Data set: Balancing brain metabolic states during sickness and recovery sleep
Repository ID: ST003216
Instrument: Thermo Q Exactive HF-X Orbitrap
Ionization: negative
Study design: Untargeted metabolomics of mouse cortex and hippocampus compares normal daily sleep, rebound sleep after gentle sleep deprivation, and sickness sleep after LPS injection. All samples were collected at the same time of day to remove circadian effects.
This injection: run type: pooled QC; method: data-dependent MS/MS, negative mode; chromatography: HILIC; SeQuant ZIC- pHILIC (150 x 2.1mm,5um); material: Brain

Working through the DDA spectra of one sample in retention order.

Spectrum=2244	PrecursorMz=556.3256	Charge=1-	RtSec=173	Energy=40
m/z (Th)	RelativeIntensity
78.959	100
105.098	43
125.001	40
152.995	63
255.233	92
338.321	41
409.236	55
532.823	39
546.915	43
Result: Level 4: C25H51NO10P-.
Assigned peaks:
409.236 = C19H38O7P-
255.233 = C16H31O2-
152.995 = C3H6O5P-
125.001 = C2H6O4P-
78.959 = O3P-

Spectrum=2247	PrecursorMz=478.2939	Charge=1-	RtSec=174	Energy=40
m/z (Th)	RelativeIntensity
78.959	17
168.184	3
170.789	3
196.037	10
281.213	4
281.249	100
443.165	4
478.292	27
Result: [M-H]- of LPE 18:1, C23H46NO7P (rule-based lipid annotation).
Assigned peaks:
478.292 = precursor
281.249 = C18H33O2-
196.037 = C5H11NO5P-
78.959 = O3P-

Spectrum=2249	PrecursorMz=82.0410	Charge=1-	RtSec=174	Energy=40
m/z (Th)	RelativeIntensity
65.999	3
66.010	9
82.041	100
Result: C3H4N3-; most likely C3H5N3 as [M-H]-. No structure assigned. (p = 0.92)

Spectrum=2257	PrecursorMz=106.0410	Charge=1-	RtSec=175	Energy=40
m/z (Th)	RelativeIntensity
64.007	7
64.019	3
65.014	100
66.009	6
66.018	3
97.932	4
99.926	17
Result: Composition C5H4N3-; not identified further. (p = 1.00).
Assigned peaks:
65.014 = C3HN2-

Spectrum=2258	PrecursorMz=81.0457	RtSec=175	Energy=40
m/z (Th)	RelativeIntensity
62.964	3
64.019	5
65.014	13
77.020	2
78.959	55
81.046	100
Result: Unassigned.

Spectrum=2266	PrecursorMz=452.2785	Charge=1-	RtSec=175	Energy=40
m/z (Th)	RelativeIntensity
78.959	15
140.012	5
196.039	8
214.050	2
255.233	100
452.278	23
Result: LPE 16:0, C21H44NO7P, [M-H]-; lysophosphatidylethanolamine by its class-specific fragments.
Assigned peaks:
452.278 = precursor
255.233 = C16H31O2-
196.039 = C5H11NO5P-
140.012 = C2H7NO4P-
78.959 = O3P-

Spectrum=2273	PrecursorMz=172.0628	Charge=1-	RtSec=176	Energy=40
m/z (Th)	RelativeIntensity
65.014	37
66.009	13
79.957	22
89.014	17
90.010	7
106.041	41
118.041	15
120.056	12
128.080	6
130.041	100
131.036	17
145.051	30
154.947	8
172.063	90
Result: C8H6N5-; most likely C8H7N5 as [M-H]-. No structure assigned. (p = 0.93).
Assigned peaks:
172.063 = precursor
145.051 = C7H5N4-
130.041 = C7H4N3-
118.041 = C6H4N3-
106.041 = C5H4N3-
90.010 = C4N3-
65.014 = C3HN2-
Chance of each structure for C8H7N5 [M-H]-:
2,6-diamino-4-methylpyridine-3,5-dicarbonitrile, Cc1c(C#N)c(N)nc(N)c1C#N: 0.18
other: 0.82

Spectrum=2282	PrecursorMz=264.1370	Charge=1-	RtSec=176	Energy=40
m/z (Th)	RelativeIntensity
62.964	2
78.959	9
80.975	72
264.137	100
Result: C11H23NO4P-; most likely C11H24NO4P as [M-H]-. No structure assigned. (p = 0.99).
Assigned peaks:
264.137 = precursor
80.975 = H2O3P-
78.959 = O3P-
Chance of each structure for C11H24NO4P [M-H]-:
CCCCCCCCCCNC(=O)P(=O)(O)O (in silico): 0.14
other: 0.86

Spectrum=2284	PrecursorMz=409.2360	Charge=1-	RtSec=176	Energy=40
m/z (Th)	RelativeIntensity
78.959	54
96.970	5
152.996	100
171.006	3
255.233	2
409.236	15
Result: Composition C19H38O7P-; not identified further. (p = 1.00).
Assigned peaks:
409.236 = precursor
152.996 = C3H6O5P-
96.970 = H2O4P-
78.959 = O3P-

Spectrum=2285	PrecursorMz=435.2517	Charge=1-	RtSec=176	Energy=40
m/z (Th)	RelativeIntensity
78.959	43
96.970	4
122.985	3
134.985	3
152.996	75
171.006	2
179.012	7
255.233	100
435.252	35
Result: Composition C21H40O7P-; not identified further. Class: Glycerophospholipids. (p = 1.00).
Assigned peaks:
435.252 = precursor
255.233 = C16H31O2-
179.012 = C5H8O5P-
152.996 = C3H6O5P-
78.959 = O3P-

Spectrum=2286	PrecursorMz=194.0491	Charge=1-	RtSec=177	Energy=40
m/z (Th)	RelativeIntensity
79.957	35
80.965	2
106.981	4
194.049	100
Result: C6H13NO4S, seen as [M-H]-; assigned to MES, O=S(=O)(O)CCN1CCOCC1. (p = 0.91).
Assigned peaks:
194.049 = precursor
106.981 = C2H3O3S-
80.965 = HO3S-
Chance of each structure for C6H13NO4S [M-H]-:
MES, O=S(=O)(O)CCN1CCOCC1: 0.91
other: 0.09

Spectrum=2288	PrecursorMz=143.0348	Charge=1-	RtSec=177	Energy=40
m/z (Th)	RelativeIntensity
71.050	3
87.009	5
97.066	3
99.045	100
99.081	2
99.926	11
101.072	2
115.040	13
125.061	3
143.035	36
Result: Composition C6H7O4-; not identified further. (p = 1.00).
Assigned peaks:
143.035 = precursor
115.040 = C5H7O3-
99.045 = C5H7O2-
87.009 = C3H3O3-

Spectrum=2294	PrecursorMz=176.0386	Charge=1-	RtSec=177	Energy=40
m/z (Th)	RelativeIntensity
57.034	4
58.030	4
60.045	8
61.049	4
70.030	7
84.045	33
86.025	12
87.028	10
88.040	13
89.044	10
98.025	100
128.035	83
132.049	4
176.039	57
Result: C6H10NO3S-; most likely C6H11NO3S as [M-H]-. No structure assigned. (p = 0.96).
Assigned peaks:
176.039 = precursor
128.035 = C5H6NO3-
98.025 = C4H4NO2-
89.044 = C4H9S-
88.040 = C3H6NO2-
87.028 = C4H7S-
86.025 = C3H4NO2-
84.045 = C4H6NO-
70.030 = C3H4NO-
60.045 = C2H6NO-
58.030 = C2H4NO-
Chance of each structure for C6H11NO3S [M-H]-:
N-formyl-l-methionine, CSCCC(NC=O)C(=O)O: 0.36
other: 0.64

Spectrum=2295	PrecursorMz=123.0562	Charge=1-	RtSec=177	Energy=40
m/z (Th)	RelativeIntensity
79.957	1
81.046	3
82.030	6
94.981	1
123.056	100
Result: C6H7N2O-; most likely C6H8N2O as [M-H]-. No structure assigned. (p = 0.90).
Assigned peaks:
123.056 = precursor
82.030 = C4H4NO-
81.046 = C4H5N2-

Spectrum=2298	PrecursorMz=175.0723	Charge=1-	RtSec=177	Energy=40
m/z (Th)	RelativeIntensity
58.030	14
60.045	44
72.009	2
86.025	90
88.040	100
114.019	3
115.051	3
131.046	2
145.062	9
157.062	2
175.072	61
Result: Composition C6H11N2O4-; not identified further. (p = 1.00).
Assigned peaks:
175.072 = precursor
145.062 = C5H9N2O3-
88.040 = C3H6NO2-
86.025 = C3H4NO2-
60.045 = C2H6NO-
58.030 = C2H4NO-

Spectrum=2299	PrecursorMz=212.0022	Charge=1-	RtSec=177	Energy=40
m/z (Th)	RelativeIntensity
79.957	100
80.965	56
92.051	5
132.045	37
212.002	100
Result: Neutral formula C8H7NO4S ([M-H]-); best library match Indoxyl sulfate, SMILES O=S(=O)(O)Oc1c[nH]c2ccccc12.
Assigned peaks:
212.002 = precursor
132.045 = C8H6NO-
92.051 = C6H6N-
80.965 = HO3S-

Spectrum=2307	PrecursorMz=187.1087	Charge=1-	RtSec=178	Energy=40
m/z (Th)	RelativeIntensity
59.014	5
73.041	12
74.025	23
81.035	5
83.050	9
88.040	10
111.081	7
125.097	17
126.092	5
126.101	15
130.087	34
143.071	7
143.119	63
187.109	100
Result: Composition C8H15N2O3-; not identified further. Possibly formed in the source. (p = 0.92).
Assigned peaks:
187.109 = precursor
143.119 = C7H15N2O-
143.071 = C7H11O3-
130.087 = C6H12NO2-
126.092 = C7H12NO-
111.081 = C7H11O-
88.040 = C3H6NO2-
83.050 = C5H7O-
81.035 = C5H5O-
74.025 = C2H4NO2-
73.041 = C2H5N2O-
59.014 = C2H3O2-

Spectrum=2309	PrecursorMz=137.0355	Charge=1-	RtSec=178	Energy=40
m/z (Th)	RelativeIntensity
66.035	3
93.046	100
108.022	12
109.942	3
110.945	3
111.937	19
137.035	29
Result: Composition C6H5N2O2-; not identified further. (p = 1.00).
Assigned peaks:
137.035 = precursor
93.046 = C5H5N2-

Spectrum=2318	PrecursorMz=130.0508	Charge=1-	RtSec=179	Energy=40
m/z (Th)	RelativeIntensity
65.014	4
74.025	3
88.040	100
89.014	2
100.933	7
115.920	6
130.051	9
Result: Composition C5H8NO3-; not identified further. (p = 1.00).
Assigned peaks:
130.051 = precursor
88.040 = C3H6NO2-

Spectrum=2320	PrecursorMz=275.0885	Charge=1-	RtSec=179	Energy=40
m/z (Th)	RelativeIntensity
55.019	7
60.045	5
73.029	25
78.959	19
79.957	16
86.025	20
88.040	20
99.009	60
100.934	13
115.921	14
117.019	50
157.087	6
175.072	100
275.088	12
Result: Composition C10H15N2O7-; not identified further. (p = 0.97).
Assigned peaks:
275.088 = precursor
175.072 = C6H11N2O4-
157.087 = C8H13O3-
117.019 = C4H5O4-
99.009 = C4H3O3-
88.040 = C3H6NO2-
86.025 = C3H4NO2-
73.029 = C3H5O2-
60.045 = C2H6NO-
55.019 = C3H3O-

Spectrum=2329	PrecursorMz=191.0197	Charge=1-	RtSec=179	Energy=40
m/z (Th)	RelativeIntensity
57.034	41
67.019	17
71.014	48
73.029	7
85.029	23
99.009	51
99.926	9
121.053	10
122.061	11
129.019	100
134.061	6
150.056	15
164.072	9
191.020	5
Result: Composition C6H7O7-; not identified further. (p = 0.98).
Assigned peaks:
191.020 = precursor
129.019 = C5H5O4-
99.009 = C4H3O3-
85.029 = C4H5O2-
73.029 = C3H5O2-
71.014 = C3H3O2-
67.019 = C4H3O-
57.034 = C3H5O-

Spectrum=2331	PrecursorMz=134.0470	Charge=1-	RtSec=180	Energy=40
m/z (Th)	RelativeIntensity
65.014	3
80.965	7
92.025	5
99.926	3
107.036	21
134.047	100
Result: Composition C5H4N5-; not identified further. (p = 1.00).
Assigned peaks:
134.047 = precursor
107.036 = C4H3N4-
92.025 = C4H2N3-
65.014 = C3HN2-

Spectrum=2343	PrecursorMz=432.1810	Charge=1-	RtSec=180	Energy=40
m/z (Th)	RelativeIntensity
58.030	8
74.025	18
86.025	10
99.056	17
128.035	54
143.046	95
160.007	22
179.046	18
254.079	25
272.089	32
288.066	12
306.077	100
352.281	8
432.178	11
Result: C18H30N3O7S-; most likely C18H31N3O7S as [M-H]-. No structure assigned. (p = 0.94).
Assigned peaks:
432.178 = precursor
306.077 = C10H16N3O6S-
288.066 = C10H14N3O5S-
272.089 = C10H14N3O6-
254.079 = C10H12N3O5-
179.046 = C8H7N2O3-
160.007 = C5H6NO3S-
143.046 = C5H7N2O3-
128.035 = C5H6NO3-
99.056 = C4H7N2O-
86.025 = C3H4NO2-
74.025 = C2H4NO2-
58.030 = C2H4NO-
Chance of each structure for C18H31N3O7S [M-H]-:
CCCCCC(CC=O)SCC(NC(=O)CCC(N)C(=O)O)C(=O)NCC(=O)O: 0.11
CCCCCC(=O)CCSCC(NC(=O)CCC(N)C(=O)O)C(=O)NCC(=O)O (in silico): 0.11
other: 0.78

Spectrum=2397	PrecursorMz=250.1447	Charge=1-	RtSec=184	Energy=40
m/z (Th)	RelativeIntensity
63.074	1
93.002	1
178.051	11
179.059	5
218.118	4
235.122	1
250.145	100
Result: C14H20NO3-; most likely C14H21NO3 as [M-H]-. No structure assigned. (p = 0.91).
Assigned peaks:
250.145 = precursor
235.122 = C13H17NO3-•
218.118 = C13H16NO2-
179.059 = C9H9NO3-•
178.051 = C9H8NO3-

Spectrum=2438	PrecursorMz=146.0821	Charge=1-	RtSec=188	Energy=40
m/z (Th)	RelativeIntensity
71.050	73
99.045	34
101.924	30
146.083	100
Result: C6H12NO3-; most likely C6H13NO3 as [M-H]-. No structure assigned. (p = 0.92).
Assigned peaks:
146.083 = precursor
99.045 = C5H7O2-
71.050 = C4H7O-
Chance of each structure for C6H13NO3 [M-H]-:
2,4-dihydroxy-3,3-dimethylbutanamide, CC(C)(CO)C(O)C(N)=O: 0.15
6-amino-5-hydroxyhexanoic acid, NCC(O)CCCC(=O)O: 0.04
Deoxyfuconojirimycin, CC1NCC(O)C(O)C1O: 0.03
other: 0.78

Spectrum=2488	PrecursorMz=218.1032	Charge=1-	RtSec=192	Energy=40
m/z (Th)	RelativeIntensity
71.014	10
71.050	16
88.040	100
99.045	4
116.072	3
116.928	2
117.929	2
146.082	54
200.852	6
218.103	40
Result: C9H17NO5, seen as [M-H]-. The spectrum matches pantothenic acid, CC(C)(CO)C(O)C(=O)NCCC(=O)O (MSI level 2).
Assigned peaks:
218.103 = precursor
146.082 = C6H12NO3-
116.072 = C5H10NO2-
99.045 = C5H7O2-
88.040 = C3H6NO2-
71.050 = C4H7O-
71.014 = C3H3O2-

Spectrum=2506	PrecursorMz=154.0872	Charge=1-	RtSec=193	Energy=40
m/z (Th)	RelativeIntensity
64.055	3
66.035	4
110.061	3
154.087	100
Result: C8H12NO2-; most likely C8H13NO2 as [M-H]-. No structure assigned. (p = 0.91).
Assigned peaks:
154.087 = precursor
110.061 = C6H8NO-
66.035 = C4H4N-

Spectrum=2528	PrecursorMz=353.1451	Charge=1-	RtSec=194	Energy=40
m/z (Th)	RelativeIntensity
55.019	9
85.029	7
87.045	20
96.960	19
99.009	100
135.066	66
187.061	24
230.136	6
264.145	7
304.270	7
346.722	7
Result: Composition C14H25O10-; not identified further. (p = 0.96).
Assigned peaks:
187.061 = C8H11O5-
135.066 = C5H11O4-
99.009 = C4H3O3-
87.045 = C4H7O2-
85.029 = C4H5O2-
55.019 = C3H3O-

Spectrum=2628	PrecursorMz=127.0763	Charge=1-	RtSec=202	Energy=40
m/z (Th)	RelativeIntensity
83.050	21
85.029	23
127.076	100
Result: C7H11O2-; most likely C7H12O2 as [M-H]-. No structure assigned. (p = 0.98).
Assigned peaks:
127.076 = precursor
85.029 = C4H5O2-
83.050 = C5H7O-

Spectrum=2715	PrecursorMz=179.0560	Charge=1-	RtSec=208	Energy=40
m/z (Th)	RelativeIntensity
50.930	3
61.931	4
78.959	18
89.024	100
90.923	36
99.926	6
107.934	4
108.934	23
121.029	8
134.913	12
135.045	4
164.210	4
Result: Composition C6H11O6-; not identified further. (p = 1.00).
Assigned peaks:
89.024 = C3H5O3-
